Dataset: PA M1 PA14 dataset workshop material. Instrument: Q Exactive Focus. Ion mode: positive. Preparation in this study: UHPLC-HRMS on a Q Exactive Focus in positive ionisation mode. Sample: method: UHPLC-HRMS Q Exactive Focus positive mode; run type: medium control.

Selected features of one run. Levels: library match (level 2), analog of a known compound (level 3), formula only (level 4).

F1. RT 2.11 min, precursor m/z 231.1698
72.0814 | 100 [C4H10N+]
86.0969 | 97 [C5H12N+]
132.1016 | 6 [C6H14NO2+ (loss of C5H9NO)]
231.1697 | 12 [C11H23N2O3+ precursor]
What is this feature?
Putatively ValylIsoleucine (C11H22N2O3, [M+H]+): CCC(C)C(NC(=O)C(N)C(C)C)C(=O)O Alternative with the same formula: Leucylvaline (CC(C)CC(N)C(=O)NC(C(=O)O)C(C)C).

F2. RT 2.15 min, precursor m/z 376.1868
70.0659 | 31 [C4H8N+]
85.0403 | 8 [C3H5N2O+]
86.0970 | 5 [C5H12N+]
113.0349 | 14 [C4H5N2O2+]
113.1076 | 6 [C6H13N2+]
120.0810 | 100 [C8H10N+]
141.1022 | 17 [C7H13N2O+]
166.0862 | 40 [C9H12NO2+]
169.0970 | 24 [C8H13N2O2+]
211.1076 | 43 [C10H15N2O3+]
217.1335 | 7 [C13H17N2O+]
229.1542 | 8 [C11H21N2O3+]
245.1285 | 5 [C14H17N2O2+]
376.1821 | 11
What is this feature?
C19H26N3O5+; most likely C19H25N3O5 as [M+H]+. No structure assigned.
Structure candidates for C19H25N3O5 [M+H]+, most likely first: CC(C)CC1NC(=O)C(CC(=O)NC(Cc2ccccc2)C(=O)O)NC1=O (in silico): 22%; none of these: 78%

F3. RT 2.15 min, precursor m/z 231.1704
72.0815 | 100 [C4H10N+]
86.0970 | 93 [C5H12N+]
132.1019 | 6 [C6H14NO2+ (loss of C5H9NO)]
231.1706 | 11 [C11H23N2O3+ precursor]
Best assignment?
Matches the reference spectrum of ValylIsoleucine. Formula C11H22N2O3, ion [M+H]+, structure CCC(C)C(NC(=O)C(N)C(C)C)C(=O)O. Alternative with the same formula: Leucylvaline (CC(C)CC(N)C(=O)NC(C(=O)O)C(C)C).

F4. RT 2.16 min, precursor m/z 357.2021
70.0659 | 100 [C4H8N+]
83.0497 | 4 [C5H7O+]
101.0600 | 4 [C5H9O2+]
116.0707 | 5 [C5H10NO2+]
129.0544 | 9 [C6H9O3+]
152.1069 | 16 [C9H14NO+]
198.1122 | 28 [C10H16NO3+]
226.1071 | 40 [C11H16NO4+]
339.1910 | 37
357.2025 | 6 [C17H29N2O6+ precursor]
What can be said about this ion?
C17H29N2O6+; most likely C17H28N2O6 as [M+H]+. No structure assigned.

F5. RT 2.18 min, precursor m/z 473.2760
70.0659 | 100 [C4H8N+]
86.0968 | 5 [C5H12N+]
217.1331 | 17 [C13H17N2O+]
227.1402 | 4 [C11H19N2O3+]
229.1543 | 91 [C11H21N2O3+]
245.1296 | 6 [C14H17N2O2+]
473.2776 | 17 [C25H37N4O5+ precursor]
Which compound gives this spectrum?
Composition C25H37N4O5+; not identified further.

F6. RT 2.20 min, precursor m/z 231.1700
72.0816 | 97 [C4H10N+]
86.0971 | 100 [C5H12N+]
132.1019 | 7 [C6H14NO2+ (loss of C5H9NO)]
Which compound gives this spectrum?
Neutral formula C11H22N2O3 ([M+H]+); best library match ValylIsoleucine, SMILES CCC(C)C(NC(=O)C(N)C(C)C)C(=O)O. Ambiguous: Leucylvaline (CC(C)CC(N)C(=O)NC(C(=O)O)C(C)C) fits too.

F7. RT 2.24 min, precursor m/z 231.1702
55.0551 | 4 [C4H7+]
72.0815 | 100 [C4H10N+]
86.0970 | 98 [C5H12N+]
132.1018 | 5 [C6H14NO2+ (loss of C5H9NO)]
231.1701 | 13 [C11H23N2O3+ precursor]
Which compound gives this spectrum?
Putatively ValylIsoleucine (C11H22N2O3, [M+H]+): CCC(C)C(NC(=O)C(N)C(C)C)C(=O)O Ambiguous: Leucylvaline (CC(C)CC(N)C(=O)NC(C(=O)O)C(C)C) fits too.

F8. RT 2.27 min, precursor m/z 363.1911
68.0504 | 42 [C4H6N+]
69.0708 | 7 [C5H9+]
83.0863 | 9 [C6H11+]
97.1017 | 9 [C7H13+]
120.0811 | 31 [C8H10N+]
124.1123 | 28 [C8H14N+]
126.1279 | 8 [C8H16N+]
166.0865 | 19 [C9H12NO2+]
170.1177 | 100 [C9H16NO2+]
262.1441 | 4 [C15H20NO3+]
317.1172 | 10
317.1869 | 6 [C18H25N2O3+ (loss of CH2O2)]
335.1291 | 7
363.1917 | 36 [C19H27N2O5+ precursor]
Annotation?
C19H27N2O5+; most likely C19H26N2O5 as [M+H]+. No structure assigned.

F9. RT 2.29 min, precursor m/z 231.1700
72.0816 | 100 [C4H10N+]
86.0971 | 96 [C5H12N+]
132.1020 | 7 [C6H14NO2+ (loss of C5H9NO)]
231.1706 | 12 [C11H23N2O3+ precursor]
Which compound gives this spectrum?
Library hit: ValylIsoleucine; C11H22N2O3; [M+H]+; CCC(C)C(NC(=O)C(N)C(C)C)C(=O)O. Could also be Leucylvaline (CC(C)CC(N)C(=O)NC(C(=O)O)C(C)C).

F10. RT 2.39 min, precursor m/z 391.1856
70.0659 | 100 [C4H8N+]
129.0544 | 10 [C6H9O3+]
149.0232 | 24 [C8H5O3+]
152.1067 | 17 [C9H14NO+]
180.1016 | 4 [C10H14NO2+]
182.1171 | 7 [C10H16NO2+]
198.1126 | 20 [C10H16NO3+]
226.1070 | 36 [C11H16NO4+]
373.1752 | 26
391.1877 | 6 [C20H27N2O6+ precursor]
Identity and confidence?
C20H27N2O6+; most likely C20H26N2O6 as [M+H]+. No structure assigned.

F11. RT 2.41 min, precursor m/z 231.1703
72.0816 | 100 [C4H10N+]
86.0970 | 99 [C5H12N+]
132.1018 | 6 [C6H14NO2+ (loss of C5H9NO)]
231.1703 | 14 [C11H23N2O3+ precursor]
Identity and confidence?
Putatively ValylIsoleucine (C11H22N2O3, [M+H]+): CCC(C)C(NC(=O)C(N)C(C)C)C(=O)O Alternative with the same formula: Leucylvaline (CC(C)CC(N)C(=O)NC(C(=O)O)C(C)C).

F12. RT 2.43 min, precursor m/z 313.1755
86.0969 | 5 [C5H12N+]
108.0809 | 4 [C7H10N+]
110.0605 | 5 [C6H8NO+]
120.0809 | 7 [C8H10N+]
126.0913 | 33 [C7H12NO+]
136.0756 | 18 [C8H10NO+]
138.0547 | 18 [C7H8NO2+]
138.0912 | 13 [C8H12NO+]
154.0861 | 100 [C8H12NO2+]
164.0703 | 25 [C9H10NO2+]
182.0809 | 49 [C9H12NO3+]
249.1593 | 5 [C14H21N2O2+ (loss of CH2O2 + H2O)]
267.1699 | 29
295.1648 | 6
295.2015 | 5
313.1756 | 34 [C15H25N2O5+ precursor]
Which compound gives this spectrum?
C15H25N2O5+; most likely C15H24N2O5 as [M+H]+. No structure assigned. Class: Carboxylic acids and derivatives.
